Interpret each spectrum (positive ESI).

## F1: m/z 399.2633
{"mz_array": [175.0144, 199.0717, 299.1599, 101.0955, 83.0851, 95.0486], "intensity_array": [1000, 135, 48, 46, 40, 29], "assignment": ["C6H8O4P+", "", "", "C6H13O+", "C6H11+", ""]}
What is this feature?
Ion C22H40O4P+, likely [M+H]+ of C22H39O4P; structure open. Likely class: Organic phosphoric acids and derivatives. Confidence 0.98. Retention time: 11.5 min.
Possible structures for C22H39O4P [M+H]+ (probability): bis(2-ethylhexyl) phenyl phosphate, CCCCC(CC)COP(=O)(OCC(CC)CCCC)Oc1ccccc1, p=19%; bis(6-methylheptyl) phenyl phosphate, CC(C)CCCCCOP(=O)(OCCCCCC(C)C)Oc1ccccc1, p=17%; dioctyl phenyl phosphate, CCCCCCCCOP(=O)(OCCCCCCCC)Oc1ccccc1, p=10%; hexadecyl phenyl hydrogen phosphate, CCCCCCCCCCCCCCCCOP(=O)(O)Oc1ccccc1, p=4%; phenyl bis(2,4,4-trimethylpentan-2-yl) phosphate, CC(C)(C)CC(C)(C)OP(=O)(Oc1ccccc1)OC(C)(C)CC(C)(C)C, p=3%; other, p=47%

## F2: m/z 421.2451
{"mz_array": [146.9808, 321.1416, 196.9962, 353.2048, 221.0537, 403.2981, 95.0850, 109.1004, 81.0695, 203.0432, 83.0852, 309.1209, 127.1106, 265.1581, 113.0955, 97.1007, 123.1161, 155.0848, 105.0692, 121.1005, 133.1004, 93.0693], "intensity_array": [1000, 892, 429, 399, 367, 296, 285, 248, 229, 215, 184, 169, 150, 147, 142, 133, 129, 112, 112, 109, 107, 102], "assignment": ["C2H5NaO4P+", "", "C6H7NaO4P+", "", "", "", "C7H11+", "C8H13+", "C6H9+", "C6H13NaO4P+", "C6H11+", "C14H23NaO4P+ loss of C8H16", "C8H15O+", "", "C7H13O+", "C7H13+", "C9H15+", "C12H11+", "C8H9+", "C9H13+", "C10H13+", "C7H9+"]}
Best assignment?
Ion C22H39NaO4P+, likely [M+Na]+ of C22H39O4P; structure open. Likely class: Organic phosphoric acids and derivatives. This ion alone may not settle the call. Confidence 0.92. Retention time: 11.5 min.

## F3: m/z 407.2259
{"mz_array": [136.9716, 182.9768, 78.9667, 108.9771, 164.9665, 149.0223, 106.9612, 95.0849, 109.1003, 157.0996, 81.0696, 121.1004, 389.2814, 123.1160], "intensity_array": [1000, 873, 99, 88, 74, 53, 47, 35, 34, 34, 31, 26, 25, 21], "assignment": ["C3H5O2S2+", "C4H7O4S2+", "CH3S2+", "C2H5OS2+", "C4H5O3S2+", "", "C2H3OS2+", "", "", "", "", "", "", ""]}
Best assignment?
Ion C20H39O4S2+, likely [M+H]+ of C20H38O4S2; structure open. Confidence 0.96. Retention time: 11.5 min.

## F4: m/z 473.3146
{"mz_array": [361.1903, 305.1281, 417.2525, 249.0659, 473.3122], "intensity_array": [1000, 507, 329, 306, 77], "assignment": ["C21H30O3P+ loss of C8H16", "C17H22O3P+ loss of C12H24", "C25H38O3P+ loss of C4H8", "C13H14O3P+", "precursor"]}
Annotation?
Ion C29H46O3P+, likely [M+H]+ of C29H45O3P; structure open. Likely class: Benzene and substituted derivatives. Confidence 0.93. Retention time: 11.7 min.
Possible structures for C29H45O3P [M+H]+ (probability): CC(C)(C)c1ccc(OP(C)(=O)Oc2ccc(C(C)(C)C)cc2C(C)(C)C)c(C(C)(C)C)c1, p=25%; bis(2,4-ditert-butylphenyl) methyl phosphite, COP(Oc1ccc(C(C)(C)C)cc1C(C)(C)C)Oc1ccc(C(C)(C)C)cc1C(C)(C)C, p=14%; Cc1cc(C(C)(C)C)c(OP(O)Oc2ccc(C(C)(C)C)cc2C(C)(C)C)c(C(C)(C)C)c1, p=11%; other, p=50%

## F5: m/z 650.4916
{"mz_array": [462.3529, 292.2233, 381.2585, 93.0693, 95.0849, 81.0694, 107.0846, 554.8713, 572.0723, 544.3359, 286.1770, 97.0641, 118.1224, 432.2403, 75.9597], "intensity_array": [1000, 326, 268, 88, 76, 61, 57, 57, 57, 54, 53, 49, 48, 48, 40], "assignment": ["C26H49NNaO4+ loss of C10H20O3", "C16H31NNaO2+", "C20H38NaO5+", "C7H9+", "C7H11+", "C6H9+", "C8H11+", "", "", "", "", "C6H9O+", "C6H16NO+", "", ""]}
Annotation?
Ion C36H69NNaO7+, likely [M+Na]+ of C36H69NO7; structure open. Likely class: Fatty Acyls. Confidence 0.94. Retention time: 11.7 min.

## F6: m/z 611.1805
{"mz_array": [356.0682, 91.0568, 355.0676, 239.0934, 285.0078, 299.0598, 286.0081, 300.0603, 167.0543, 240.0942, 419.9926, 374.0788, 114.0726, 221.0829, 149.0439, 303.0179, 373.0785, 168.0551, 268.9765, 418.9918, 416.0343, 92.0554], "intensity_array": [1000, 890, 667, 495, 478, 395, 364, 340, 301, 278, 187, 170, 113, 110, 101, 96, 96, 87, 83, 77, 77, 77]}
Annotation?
No confident match or formula. Retention time: 11.9 min.

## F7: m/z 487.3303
{"mz_array": [375.2063, 319.1440, 431.2683, 263.0816, 487.3315], "intensity_array": [1000, 456, 374, 264, 86], "assignment": ["C22H32O3P+ loss of C8H16", "C18H24O3P+ loss of C12H24", "C26H40O3P+ loss of C4H8", "C14H16O3P+", "precursor"]}
Identity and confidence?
Ion C30H48O3P+, likely [M+H]+ of C30H47O3P; structure open. Likely class: Benzene and substituted derivatives. Confidence 0.98. Retention time: 11.9 min.
Possible structures for C30H47O3P [M+H]+ (probability): CCP(=O)(Oc1ccc(C(C)(C)C)cc1C(C)(C)C)Oc1ccc(C(C)(C)C)cc1C(C)(C)C (in silico), p=8%; bis(2,4-ditert-butyl-6-methylphenyl) hydrogen phosphite, Cc1cc(C(C)(C)C)cc(C(C)(C)C)c1OP(O)Oc1c(C)cc(C(C)(C)C)cc1C(C)(C)C, p=6%; bis(2,4-ditert-butylphenyl) ethyl phosphite, CCOP(Oc1ccc(C(C)(C)C)cc1C(C)(C)C)Oc1ccc(C(C)(C)C)cc1C(C)(C)C, p=4%; bis(2,6-ditert-butyl-4-methylphenyl) hydrogen phosphite, Cc1cc(C(C)(C)C)c(OP(O)Oc2c(C(C)(C)C)cc(C)cc2C(C)(C)C)c(C(C)(C)C)c1, p=4%; other, p=78%

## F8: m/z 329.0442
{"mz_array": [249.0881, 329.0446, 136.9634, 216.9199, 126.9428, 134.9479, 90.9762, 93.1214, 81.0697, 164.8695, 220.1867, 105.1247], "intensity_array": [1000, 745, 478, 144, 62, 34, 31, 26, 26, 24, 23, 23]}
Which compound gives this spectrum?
No confident match or formula. Retention time: 12.0 min.

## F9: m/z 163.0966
{"mz_array": [122.0705, 163.0968, 136.0860, 81.0444, 82.0522, 123.0783, 97.0754, 140.0809, 95.0598, 121.0753, 120.0549, 79.0287, 98.0708], "intensity_array": [1000, 866, 434, 275, 257, 255, 124, 117, 101, 44, 32, 25, 21], "assignment": ["C6H8N3+ loss of C2H3N", "precursor", "C7H10N3+ loss of HCN", "C4H5N2+ loss of C4H6N2", "", "C6H9N3+•", "C5H9N2+ loss of C3H2N2", "", "C5H7N2+ loss of C3H4N2", "C7H9N2+ loss of CH2N2", "", "", ""]}
Which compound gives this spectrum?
Composition C8H11N4+; not identified further. Confidence 1.00. Retention time: 12.0 min.

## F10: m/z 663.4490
{"mz_array": [495.2625, 439.2002, 551.3245, 383.1381, 607.3867, 327.0756, 663.4490], "intensity_array": [1000, 598, 524, 396, 331, 231, 78], "assignment": ["C30H40O4P+ loss of C12H24", "C26H32O4P+", "C34H48O4P+ loss of C8H16", "C22H24O4P+", "C38H56O4P+ loss of C4H8", "", "precursor"]}
What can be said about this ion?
Putatively Tris(2,4-di-tert-butylphenyl)phosphate (C42H63O4P, [M+H]+): CC(C)(C)c1ccc(OP(=O)(Oc2ccc(C(C)(C)C)cc2C(C)(C)C)Oc2ccc(C(C)(C)C)cc2C(C)(C)C)c(C(C)(C)C)c1. Class: Organic phosphoric acids and derivatives. Retention time: 12.2 min.

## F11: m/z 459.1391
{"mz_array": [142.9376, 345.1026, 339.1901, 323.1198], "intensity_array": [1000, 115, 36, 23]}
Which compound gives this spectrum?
No annotation. Retention time: 12.3 min.

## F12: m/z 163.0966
{"mz_array": [122.0705, 163.0968, 136.0860, 81.0443, 123.0783, 82.0522, 97.0754, 140.0809, 95.0598, 121.0751, 120.0547, 146.0702, 83.0602], "intensity_array": [1000, 884, 434, 270, 239, 226, 133, 120, 110, 37, 34, 23, 20], "assignment": ["C6H8N3+ loss of C2H3N", "precursor", "C7H10N3+ loss of HCN", "C4H5N2+ loss of C4H6N2", "C6H9N3+•", "", "C5H9N2+ loss of C3H2N2", "", "C5H7N2+ loss of C3H4N2", "", "", "", ""]}
Annotation?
Composition C8H11N4+; not identified further. Confidence 1.00. Retention time: 12.4 min.

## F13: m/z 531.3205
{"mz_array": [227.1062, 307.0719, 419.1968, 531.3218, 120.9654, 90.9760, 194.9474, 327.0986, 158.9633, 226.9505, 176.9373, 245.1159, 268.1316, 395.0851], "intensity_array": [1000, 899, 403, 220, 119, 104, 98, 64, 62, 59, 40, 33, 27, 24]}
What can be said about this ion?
Unassigned. Retention time: 12.5 min.

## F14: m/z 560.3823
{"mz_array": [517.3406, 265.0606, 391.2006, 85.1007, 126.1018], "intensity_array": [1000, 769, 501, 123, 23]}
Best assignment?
Unassigned. Retention time: 12.5 min.

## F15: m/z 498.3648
{"mz_array": [457.3388, 120.9653, 233.0899, 345.2144, 498.3646, 90.9761, 226.9500, 158.9630, 386.2407, 274.1159], "intensity_array": [1000, 665, 509, 484, 83, 54, 53, 48, 37, 24], "assignment": ["C24H51NaO4P+ loss of C2H3N", "", "C8H19NaO4P+", "C16H35NaO4P+ loss of C10H19N", "precursor", "", "", "", "", ""]}
What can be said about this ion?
Composition C26H54NNaO4P+; not identified further. This ion alone may not settle the call. Confidence 0.94. Retention time: 12.5 min.

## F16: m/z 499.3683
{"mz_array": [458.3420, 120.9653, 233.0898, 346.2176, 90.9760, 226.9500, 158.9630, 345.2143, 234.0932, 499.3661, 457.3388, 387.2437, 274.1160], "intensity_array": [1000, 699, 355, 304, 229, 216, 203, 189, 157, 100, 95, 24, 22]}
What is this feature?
No annotation. Retention time: 12.6 min.

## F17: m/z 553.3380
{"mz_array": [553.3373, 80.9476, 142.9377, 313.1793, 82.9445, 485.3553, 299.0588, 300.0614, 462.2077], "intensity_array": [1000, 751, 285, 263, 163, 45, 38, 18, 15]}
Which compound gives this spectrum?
Not annotated. Retention time: 12.8 min.

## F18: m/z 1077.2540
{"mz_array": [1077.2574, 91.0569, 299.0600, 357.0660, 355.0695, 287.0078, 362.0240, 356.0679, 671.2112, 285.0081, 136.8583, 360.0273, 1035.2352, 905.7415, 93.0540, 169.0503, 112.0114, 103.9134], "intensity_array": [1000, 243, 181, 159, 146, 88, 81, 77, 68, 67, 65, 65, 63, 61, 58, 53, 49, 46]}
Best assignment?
Unassigned. Retention time: 12.8 min.

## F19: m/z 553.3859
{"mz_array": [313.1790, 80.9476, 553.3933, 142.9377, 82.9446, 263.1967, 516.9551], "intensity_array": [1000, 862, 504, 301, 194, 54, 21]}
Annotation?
Unknown. Retention time: 12.8 min.

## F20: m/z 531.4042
{"mz_array": [104.9999, 265.0610, 85.1009, 345.2076, 97.1006, 391.1999, 111.1163, 123.0105, 405.2161, 77.0053, 83.0853, 273.1871, 291.1961, 90.9762], "intensity_array": [1000, 220, 162, 83, 77, 70, 63, 59, 56, 52, 40, 26, 23, 21], "assignment": ["C3H5O2S+", "", "C6H13+", "C18H33O4S+ loss of C12H26O", "C7H13+", "", "C8H15+", "C3H7O3S+", "", "C2H5OS+", "C6H11+", "", "", ""]}
Best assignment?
Ion C30H59O5S+, likely [M+H]+ of C30H58O5S; structure open. Likely class: Carboxylic acids and derivatives. Confidence 0.95. Retention time: 12.9 min.
Possible structures for C30H58O5S [M+H]+ (probability): Didodecyl 3,3'-sulphinylbispropionate, CCCCCCCCCCCCOC(=O)CC[S+]([O-])CCC(=O)OCCCCCCCCCCCC, p=30%; CCCCCCCCCCCCOC(=O)CCSCCC(=O)OCCCCCCC(O)CCCCC, p=4%; CCCCCCCCCCCCOC(=O)CCSCC(O)C(=O)OCCCCCCCCCCCC, p=3%; CCCCCCCCCCCCOC(=O)CCSCCC(=O)OCCCCCCCCCCCCO (in silico), p=3%; other, p=60%

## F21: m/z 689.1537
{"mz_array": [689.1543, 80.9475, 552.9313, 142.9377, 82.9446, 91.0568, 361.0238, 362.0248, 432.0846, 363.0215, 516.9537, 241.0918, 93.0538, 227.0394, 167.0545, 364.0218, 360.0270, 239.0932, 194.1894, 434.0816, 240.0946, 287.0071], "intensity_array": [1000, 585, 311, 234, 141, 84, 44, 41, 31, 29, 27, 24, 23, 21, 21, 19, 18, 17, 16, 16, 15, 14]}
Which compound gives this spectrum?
Not annotated. Retention time: 12.9 min.

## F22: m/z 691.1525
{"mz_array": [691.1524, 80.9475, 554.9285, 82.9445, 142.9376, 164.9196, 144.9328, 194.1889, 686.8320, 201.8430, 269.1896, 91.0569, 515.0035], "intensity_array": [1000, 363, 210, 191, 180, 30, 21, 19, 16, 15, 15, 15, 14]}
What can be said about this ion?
No annotation. Retention time: 13.0 min.

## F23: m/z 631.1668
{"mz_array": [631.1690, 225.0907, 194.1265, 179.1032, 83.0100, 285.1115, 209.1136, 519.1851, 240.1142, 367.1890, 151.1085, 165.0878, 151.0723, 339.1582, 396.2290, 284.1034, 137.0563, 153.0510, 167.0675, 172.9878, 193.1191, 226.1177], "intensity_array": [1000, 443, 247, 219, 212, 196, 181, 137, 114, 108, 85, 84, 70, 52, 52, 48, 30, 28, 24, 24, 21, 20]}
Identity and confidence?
Unassigned. Retention time: 13.0 min.

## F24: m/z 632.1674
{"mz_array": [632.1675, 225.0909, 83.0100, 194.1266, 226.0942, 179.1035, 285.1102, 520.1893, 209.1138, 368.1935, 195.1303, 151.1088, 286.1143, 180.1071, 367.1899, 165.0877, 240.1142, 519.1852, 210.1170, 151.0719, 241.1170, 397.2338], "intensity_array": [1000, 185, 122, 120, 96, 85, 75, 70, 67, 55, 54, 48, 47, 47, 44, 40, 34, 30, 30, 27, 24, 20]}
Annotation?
Unassigned. Retention time: 13.0 min.

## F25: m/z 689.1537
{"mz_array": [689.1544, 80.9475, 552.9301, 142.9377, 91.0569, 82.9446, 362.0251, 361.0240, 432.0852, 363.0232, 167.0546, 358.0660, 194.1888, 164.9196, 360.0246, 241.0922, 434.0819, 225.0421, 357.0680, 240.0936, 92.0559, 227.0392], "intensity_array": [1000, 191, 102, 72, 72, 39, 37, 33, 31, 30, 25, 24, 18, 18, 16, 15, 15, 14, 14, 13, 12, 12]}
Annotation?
Unknown. Retention time: 13.0 min.

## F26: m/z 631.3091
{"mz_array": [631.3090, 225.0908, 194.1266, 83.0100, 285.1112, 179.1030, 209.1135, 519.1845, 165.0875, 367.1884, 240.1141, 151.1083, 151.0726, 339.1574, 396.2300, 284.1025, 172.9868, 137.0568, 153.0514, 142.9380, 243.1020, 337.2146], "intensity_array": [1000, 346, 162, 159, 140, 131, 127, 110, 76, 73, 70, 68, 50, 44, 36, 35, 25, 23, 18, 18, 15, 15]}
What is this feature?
Unknown. Retention time: 13.0 min.

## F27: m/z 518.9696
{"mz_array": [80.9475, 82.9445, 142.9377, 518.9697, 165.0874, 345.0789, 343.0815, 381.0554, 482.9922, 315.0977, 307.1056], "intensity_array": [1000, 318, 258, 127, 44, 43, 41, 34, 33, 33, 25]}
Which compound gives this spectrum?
Not annotated. Retention time: 13.0 min.

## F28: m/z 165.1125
{"mz_array": [148.0860, 107.0597, 124.0862, 165.1125, 83.0600, 82.9446], "intensity_array": [1000, 851, 506, 458, 120, 21], "assignment": ["C8H10N3+ loss of NH3", "C6H7N2+ loss of C2H6N2", "C6H10N3+ loss of C2H3N", "precursor", "C4H7N2+ loss of C4H6N2", ""]}
Annotation?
Composition C8H13N4+; not identified further. Confidence 1.00. Retention time: 13.1 min.

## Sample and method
Source given for the study: environmental samples
Acquired on: Q Exactive
Preparation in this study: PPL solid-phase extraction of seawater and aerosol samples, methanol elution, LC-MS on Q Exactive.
Time: bloom 1
Extract: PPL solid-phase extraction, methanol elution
Project: IIN - MART2018 Sea Spray Aerosol
